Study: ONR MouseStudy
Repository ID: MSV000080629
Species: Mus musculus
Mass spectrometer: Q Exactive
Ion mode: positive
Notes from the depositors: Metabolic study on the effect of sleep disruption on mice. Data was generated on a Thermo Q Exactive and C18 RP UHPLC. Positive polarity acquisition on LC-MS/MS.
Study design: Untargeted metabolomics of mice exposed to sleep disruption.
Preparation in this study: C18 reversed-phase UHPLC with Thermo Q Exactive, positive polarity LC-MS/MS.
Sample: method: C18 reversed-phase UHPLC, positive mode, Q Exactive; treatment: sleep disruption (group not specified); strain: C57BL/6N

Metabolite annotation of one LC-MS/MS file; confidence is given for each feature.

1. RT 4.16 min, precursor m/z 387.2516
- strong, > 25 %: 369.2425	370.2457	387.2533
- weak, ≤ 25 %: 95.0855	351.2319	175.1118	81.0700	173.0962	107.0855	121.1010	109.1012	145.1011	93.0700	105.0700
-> Ion formula C24H35O4+; adduct and structure open. Class: Steroids and steroid derivatives. (p = 1.00).
Peak formulas, by exact mass: m/z 387.2533 precursor; m/z 369.2425 C24H33O3+ (H2O lost); m/z 351.2319 C24H31O2+ (2 H2O lost); m/z 175.1118 C12H15O+; m/z 173.0962 C12H13O+; m/z 145.1011 C11H13+; m/z 109.1012 C8H13+; m/z 107.0855 C8H11+; m/z 105.0700 C8H9+; m/z 95.0855 C7H11+; m/z 93.0700 C7H9+; m/z 81.0700 C6H9+

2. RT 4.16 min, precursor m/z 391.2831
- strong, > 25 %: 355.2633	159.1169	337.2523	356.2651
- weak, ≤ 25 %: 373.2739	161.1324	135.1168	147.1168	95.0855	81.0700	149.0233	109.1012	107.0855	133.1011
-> Ion formula C24H39O4+; adduct and structure open. (p = 1.00).
Peak formulas, by exact mass: m/z 373.2739 C24H37O3+ (H2O lost); m/z 355.2633 C24H35O2+ (2 H2O lost); m/z 337.2523 C24H33O+ (3 H2O lost); m/z 161.1324 C12H17+; m/z 159.1169 C12H15+; m/z 149.0233 C8H5O3+; m/z 147.1168 C11H15+; m/z 135.1168 C10H15+; m/z 109.1012 C8H13+; m/z 107.0855 C8H11+; m/z 95.0855 C7H11+; m/z 81.0700 C6H9+

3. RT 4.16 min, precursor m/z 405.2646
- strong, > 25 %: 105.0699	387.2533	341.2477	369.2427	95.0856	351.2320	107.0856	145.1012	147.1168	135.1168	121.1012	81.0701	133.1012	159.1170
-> Ion formula C24H37O5+; adduct and structure open. Class: Steroids and steroid derivatives. (p = 1.00).
Peak formulas, by exact mass: m/z 387.2533 C24H35O4+ (H2O lost); m/z 369.2427 C24H33O3+ (2 H2O lost); m/z 351.2320 C24H31O2+ (3 H2O lost); m/z 341.2477 C23H33O2+ (CH2O2 + H2O lost); m/z 159.1170 C12H15+; m/z 147.1168 C11H15+; m/z 145.1012 C11H13+; m/z 135.1168 C10H15+; m/z 107.0856 C8H11+; m/z 105.0699 C8H9+; m/z 95.0856 C7H11+; m/z 81.0701 C6H9+

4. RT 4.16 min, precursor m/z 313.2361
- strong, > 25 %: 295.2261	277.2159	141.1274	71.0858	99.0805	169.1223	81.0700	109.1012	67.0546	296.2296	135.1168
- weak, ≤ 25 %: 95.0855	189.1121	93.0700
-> Level 3: related to FA 18:2;O, with +O (+15.9949 Da). That gives C18H32O4 ([M+H]+). The link is tentative.
Peak formulas, by exact mass: m/z 295.2261 C18H31O3+ (H2O lost); m/z 277.2159 C18H29O2+ (2 H2O lost); m/z 169.1223 C10H17O2+ (C8H16O2 lost); m/z 135.1168 C10H15+ (C8H18O4 lost); m/z 109.1012 C8H13+; m/z 99.0805 C6H11O+; m/z 95.0855 C7H11+; m/z 93.0700 C7H9+; m/z 81.0700 C6H9+; m/z 71.0858 C5H11+; m/z 67.0546 C5H7+

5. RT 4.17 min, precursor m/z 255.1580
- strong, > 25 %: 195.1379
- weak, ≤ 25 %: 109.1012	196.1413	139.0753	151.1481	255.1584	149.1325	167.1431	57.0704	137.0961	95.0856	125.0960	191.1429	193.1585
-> Ion formula C14H23O4+; adduct and structure open. (p = 0.99).
Peak formulas, by exact mass: m/z 255.1584 precursor; m/z 195.1379 C12H19O2+ (C2H4O2 lost); m/z 191.1429 C13H19O+ (CH2O2 + H2O lost); m/z 167.1431 C11H19O+ (C3H4O3 lost); m/z 151.1481 C11H19+ (C3H4O4 lost); m/z 149.1325 C11H17+ (C3H6O4 lost); m/z 139.0753 C8H11O2+ (C6H12O2 lost); m/z 137.0961 C9H13O+ (C5H10O3 lost); m/z 125.0960 C8H13O+ (C6H10O3 lost); m/z 109.1012 C8H13+ (C6H10O4 lost); m/z 95.0856 C7H11+ (C7H12O4 lost); m/z 57.0704 C4H9+ (C10H14O4 lost)

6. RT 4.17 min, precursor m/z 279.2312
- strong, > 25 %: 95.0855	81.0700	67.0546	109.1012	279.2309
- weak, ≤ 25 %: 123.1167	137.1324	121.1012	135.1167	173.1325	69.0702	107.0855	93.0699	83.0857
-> Ion formula C18H31O2+; adduct and structure open. Class: Fatty Acyls. (p = 1.00).
Peak formulas, by exact mass: m/z 279.2309 precursor; m/z 137.1324 C10H17+ (C8H14O2 lost); m/z 135.1167 C10H15+ (C8H16O2 lost); m/z 123.1167 C9H15+ (C9H16O2 lost); m/z 109.1012 C8H13+ (C10H18O2 lost); m/z 107.0855 C8H11+ (C10H20O2 lost); m/z 95.0855 C7H11+ (C11H20O2 lost); m/z 93.0699 C7H9+ (C11H22O2 lost); m/z 83.0857 C6H11+ (C12H20O2 lost); m/z 81.0700 C6H9+ (C12H22O2 lost); m/z 69.0702 C5H9+; m/z 67.0546 C5H7+

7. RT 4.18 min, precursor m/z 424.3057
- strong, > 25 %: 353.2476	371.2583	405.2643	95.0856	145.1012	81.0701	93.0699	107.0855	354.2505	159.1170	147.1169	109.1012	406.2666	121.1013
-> Ion C24H42NO5+, likely [M+NH4]+ of C24H38O5; structure open. (p = 1.00).
Chance of each structure for C24H38O5 [M+NH4]+: 3-Dehydrocholic acid, CC(CCC(=O)O)C1CCC2C3C(O)CC4CC(=O)CCC4(C)C3CC(O)C12C 14%; CC(CCC(=O)O)C1CCC2C3CCC4CC(O)CC(=O)C4(C)C3CC(O)C12C 4%; CC(CCC(=O)O)C1CCC2C3CCC4CC(O)CCC4(C)C3CC(=O)OC12C 3%; none of these 79%
Peak formulas, by exact mass: m/z 371.2583 C24H35O3+ (2 H2O + NH3 lost); m/z 353.2476 C24H33O2+ (H9NO3 lost); m/z 159.1170 C12H15+; m/z 147.1169 C11H15+; m/z 145.1012 C11H13+; m/z 109.1012 C8H13+; m/z 107.0855 C8H11+; m/z 95.0856 C7H11+; m/z 93.0699 C7H9+; m/z 81.0701 C6H9+

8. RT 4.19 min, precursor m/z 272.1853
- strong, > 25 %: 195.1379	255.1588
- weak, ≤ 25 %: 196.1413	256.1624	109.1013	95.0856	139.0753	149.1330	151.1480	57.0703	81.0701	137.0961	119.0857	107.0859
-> Ion formula C14H26NO4+; adduct and structure open. (p = 1.00).
Peak formulas, by exact mass: m/z 255.1588 C14H23O4+ (NH3 lost); m/z 195.1379 C12H19O2+ (C2H7NO2 lost); m/z 151.1480 C11H19+ (C3H7NO4 lost); m/z 149.1330 C11H17+ (C3H9NO4 lost); m/z 139.0753 C8H11O2+ (C6H15NO2 lost); m/z 109.1013 C8H13+ (C6H13NO4 lost); m/z 95.0856 C7H11+ (C7H15NO4 lost)

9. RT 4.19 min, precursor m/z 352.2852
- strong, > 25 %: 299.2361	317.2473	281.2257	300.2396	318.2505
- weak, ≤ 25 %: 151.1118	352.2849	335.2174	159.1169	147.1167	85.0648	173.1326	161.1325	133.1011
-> Ion C21H38NO3+, likely [M+NH4]+ of C21H34O3; structure open. Class: Steroids and steroid derivatives. (p = 0.93).
Chance of each structure for C21H34O3 [M+NH4]+: 5alpha-pregnan-3alpha,11beta-diol-20-one, CC(=O)C1CCC2C3CCC4CC(O)CCC4(C)C3C(O)CC12C 14%; CC(=O)C1CCC2C3CC(O)C4CC(O)CCC4(C)C3CCC12C 10%; 3alpha,12alpha-Dihydroxy-5beta-pregnan-20-one, CC(=O)C1CCC2C3CCC4CC(O)CCC4(C)C3CC(O)C12C 4%; CC(=O)C1(O)CCC2C3CCC4CC(O)CCC4(C)C3CCC21C 4%; none of these 68%
Peak formulas, by exact mass: m/z 352.2849 precursor; m/z 317.2473 C21H33O2+ (H2O + NH3 lost); m/z 299.2361 C21H31O+ (2 H2O + NH3 lost); m/z 281.2257 C21H29+ (H9NO3 lost); m/z 173.1326 C13H17+ (C8H21NO3 lost); m/z 161.1325 C12H17+ (C9H21NO3 lost); m/z 159.1169 C12H15+ (C9H23NO3 lost); m/z 151.1118 C10H15O+; m/z 147.1167 C11H15+; m/z 85.0648 C5H9O+

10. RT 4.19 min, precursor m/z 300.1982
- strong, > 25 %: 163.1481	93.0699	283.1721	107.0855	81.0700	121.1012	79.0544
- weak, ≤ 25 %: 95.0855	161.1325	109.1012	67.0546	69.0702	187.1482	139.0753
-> Ion formula C16H30NO2S+; adduct and structure open. (p = 0.93).
Peak formulas, by exact mass: m/z 283.1721 C16H27O2S+ (NH3 lost); m/z 187.1482 C14H19+ (C2H11NO2S lost); m/z 163.1481 C12H19+ (C4H11NO2S lost); m/z 161.1325 C12H17+ (C4H13NO2S lost); m/z 139.0753 C8H11O2+ (C8H19NS lost); m/z 109.1012 C8H13+ (C8H17NO2S lost); m/z 107.0855 C8H11+ (C8H19NO2S lost); m/z 95.0855 C7H11+; m/z 93.0699 C7H9+; m/z 81.0700 C6H9+; m/z 79.0544 C6H7+; m/z 69.0702 C5H9+; m/z 67.0546 C5H7+

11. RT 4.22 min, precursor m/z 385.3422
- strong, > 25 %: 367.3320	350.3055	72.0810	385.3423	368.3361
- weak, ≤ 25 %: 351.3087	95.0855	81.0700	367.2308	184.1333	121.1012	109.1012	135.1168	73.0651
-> Ion C22H45N2O3+, likely [M+H]+ of C22H44N2O3; structure open. (p = 0.97).
Peak formulas, by exact mass: m/z 385.3423 precursor; m/z 367.3320 C22H43N2O2+ (H2O lost); m/z 350.3055 C22H40NO2+ (H2O + NH3 lost); m/z 184.1333 C10H18NO2+; m/z 135.1168 C10H15+; m/z 109.1012 C8H13+; m/z 95.0855 C7H11+; m/z 81.0700 C6H9+; m/z 73.0651 C4H9O+; m/z 72.0810 C4H10N+

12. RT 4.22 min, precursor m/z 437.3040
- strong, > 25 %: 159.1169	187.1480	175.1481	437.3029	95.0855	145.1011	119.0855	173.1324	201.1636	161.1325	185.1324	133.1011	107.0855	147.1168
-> Ion formula C29H41O3+; adduct and structure open. (p = 1.00).
Peak formulas, by exact mass: m/z 437.3029 precursor; m/z 201.1636 C15H21+; m/z 187.1480 C14H19+; m/z 185.1324 C14H17+; m/z 175.1481 C13H19+; m/z 173.1324 C13H17+; m/z 161.1325 C12H17+; m/z 159.1169 C12H15+; m/z 147.1168 C11H15+; m/z 145.1011 C11H13+; m/z 119.0855 C9H11+; m/z 107.0855 C8H11+; m/z 95.0855 C7H11+

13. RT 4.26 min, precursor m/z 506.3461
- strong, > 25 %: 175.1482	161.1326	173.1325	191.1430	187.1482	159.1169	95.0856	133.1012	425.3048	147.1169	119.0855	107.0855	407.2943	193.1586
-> Ion formula C29H48NO6+; adduct and structure open. (p = 0.92).
Peak formulas, by exact mass: m/z 425.3048 C28H41O3+ (CH7NO3 lost); m/z 407.2943 C28H39O2+ (CH9NO4 lost); m/z 193.1586 C13H21O+; m/z 191.1430 C13H19O+; m/z 187.1482 C14H19+; m/z 175.1482 C13H19+; m/z 173.1325 C13H17+; m/z 161.1326 C12H17+; m/z 159.1169 C12H15+; m/z 147.1169 C11H15+; m/z 119.0855 C9H11+; m/z 107.0855 C8H11+; m/z 95.0856 C7H11+

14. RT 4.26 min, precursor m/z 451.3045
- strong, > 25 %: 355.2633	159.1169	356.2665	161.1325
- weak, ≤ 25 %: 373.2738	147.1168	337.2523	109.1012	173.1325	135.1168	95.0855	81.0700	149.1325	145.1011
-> Ion C26H43O6+, likely [M+H]+ of C26H42O6; structure open. (p = 0.96).
Peak formulas, by exact mass: m/z 373.2738 C24H37O3+ (C2H6O3 lost); m/z 355.2633 C24H35O2+ (C2H8O4 lost); m/z 337.2523 C24H33O+ (C2H10O5 lost); m/z 173.1325 C13H17+; m/z 161.1325 C12H17+; m/z 159.1169 C12H15+; m/z 149.1325 C11H17+; m/z 147.1168 C11H15+; m/z 145.1011 C11H13+; m/z 135.1168 C10H15+; m/z 109.1012 C8H13+; m/z 95.0855 C7H11+; m/z 81.0700 C6H9+

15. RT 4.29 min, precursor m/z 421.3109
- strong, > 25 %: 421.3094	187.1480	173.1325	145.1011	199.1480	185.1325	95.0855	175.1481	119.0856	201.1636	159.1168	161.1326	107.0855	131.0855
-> Ion formula C29H41O2+; adduct and structure open. (p = 1.00).
Peak formulas, by exact mass: m/z 421.3094 precursor; m/z 201.1636 C15H21+; m/z 199.1480 C15H19+; m/z 187.1480 C14H19+; m/z 185.1325 C14H17+; m/z 175.1481 C13H19+; m/z 173.1325 C13H17+; m/z 161.1326 C12H17+; m/z 159.1168 C12H15+; m/z 145.1011 C11H13+; m/z 131.0855 C10H11+; m/z 119.0856 C9H11+; m/z 107.0855 C8H11+; m/z 95.0855 C7H11+

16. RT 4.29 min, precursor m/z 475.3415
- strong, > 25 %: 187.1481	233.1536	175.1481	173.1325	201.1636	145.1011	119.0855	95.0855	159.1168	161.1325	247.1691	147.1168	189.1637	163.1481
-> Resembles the [M+H]+ spectrum of ilexgeninA (CC1CCC2(C(=O)O)CCC3(C)C(=CCC4C5(C)CCC(O)C(C)(C(=O)O)C5CCC43C)C2C1(C)O, m/z 503.3367); the precursor differs by -CO. So [M+H]+ of C29H46O5. The formula is firmer than the structure.
Peak formulas, by exact mass: m/z 247.1691 C16H23O2+; m/z 201.1636 C15H21+; m/z 189.1637 C14H21+; m/z 187.1481 C14H19+; m/z 175.1481 C13H19+; m/z 173.1325 C13H17+; m/z 163.1481 C12H19+; m/z 161.1325 C12H17+; m/z 159.1168 C12H15+; m/z 147.1168 C11H15+; m/z 145.1011 C11H13+; m/z 119.0855 C9H11+; m/z 95.0855 C7H11+

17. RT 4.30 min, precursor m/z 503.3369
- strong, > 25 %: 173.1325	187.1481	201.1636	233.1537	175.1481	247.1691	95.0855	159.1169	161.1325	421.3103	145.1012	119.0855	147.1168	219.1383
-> C30H46O6, [M+H]+: ilexgeninA or an isomer (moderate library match). CC1CCC2(C(=O)O)CCC3(C)C(=CCC4C5(C)CCC(O)C(C)(C(=O)O)C5CCC43C)C2C1(C)O. Compound class: Lipids and lipid-like molecules / Prenol lipids.
Peak formulas, by exact mass: m/z 421.3103 C29H41O2+ (CH6O4 lost); m/z 247.1691 C16H23O2+; m/z 219.1383 C14H19O2+; m/z 201.1636 C15H21+; m/z 187.1481 C14H19+; m/z 175.1481 C13H19+; m/z 173.1325 C13H17+; m/z 161.1325 C12H17+; m/z 159.1169 C12H15+; m/z 147.1168 C11H15+; m/z 145.1012 C11H13+; m/z 119.0855 C9H11+; m/z 95.0855 C7H11+

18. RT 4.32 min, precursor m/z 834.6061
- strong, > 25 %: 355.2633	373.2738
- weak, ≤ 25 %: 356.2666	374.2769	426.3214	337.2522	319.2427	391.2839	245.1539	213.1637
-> Ion formula C48H84NO10+; adduct and structure open. (p = 0.95).
Peak formulas, by exact mass: m/z 426.3214 C24H44NO5+; m/z 373.2738 C24H37O3+; m/z 355.2633 C24H35O2+; m/z 337.2522 C24H33O+

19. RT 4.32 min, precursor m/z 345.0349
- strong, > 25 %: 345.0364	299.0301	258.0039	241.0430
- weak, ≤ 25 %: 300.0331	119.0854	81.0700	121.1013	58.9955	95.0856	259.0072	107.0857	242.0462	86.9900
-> Ion C16H13N2O3S2+, likely [M+H]+ of C16H12N2O3S2; structure open. (p = 0.91).
Chance of each structure for C16H12N2O3S2 [M+H]+: O=C(O)C1CSC(C2=NC3=CC(C=c4cc(O)ccc4=C3)S2)=N1 8%; COc1ccc2c(ccc3nc(C4=NC(C(=O)O)CS4)sc32)c1 (in silico) 5%; none of these 87%
Peak formulas, by exact mass: m/z 345.0364 precursor; m/z 299.0301 C15H11N2OS2+ (CH2O2 lost); m/z 258.0039 C13H8NOS2+ (C3H5NO2 lost); m/z 241.0430 C13H9N2OS+ (C3H4O2S lost); m/z 86.9900 C3H3OS+; m/z 58.9955 C2H3S+

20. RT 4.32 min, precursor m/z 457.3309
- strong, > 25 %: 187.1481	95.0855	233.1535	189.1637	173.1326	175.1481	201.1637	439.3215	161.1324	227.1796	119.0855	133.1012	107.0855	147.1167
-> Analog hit: Platanic acid | CC(=O)C1CCC2(C(=O)O)CCC3(C)C(CCC4C5(C)CCC(O)C(C)(C)C5CCC43C)C12 | [M+H]+ | delta -2.0157 | -H2. Formula C29H44O4, [M+H]+. Probably two fewer hydrogens (one more ring or double bond); the site is not known. The scaffold is a hypothesis.
Peak formulas, by exact mass: m/z 439.3215 C29H43O3+ (H2O lost); m/z 233.1535 C15H21O2+; m/z 201.1637 C15H21+; m/z 189.1637 C14H21+; m/z 187.1481 C14H19+; m/z 175.1481 C13H19+; m/z 173.1326 C13H17+; m/z 161.1324 C12H17+; m/z 147.1167 C11H15+; m/z 119.0855 C9H11+; m/z 107.0855 C8H11+; m/z 95.0855 C7H11+
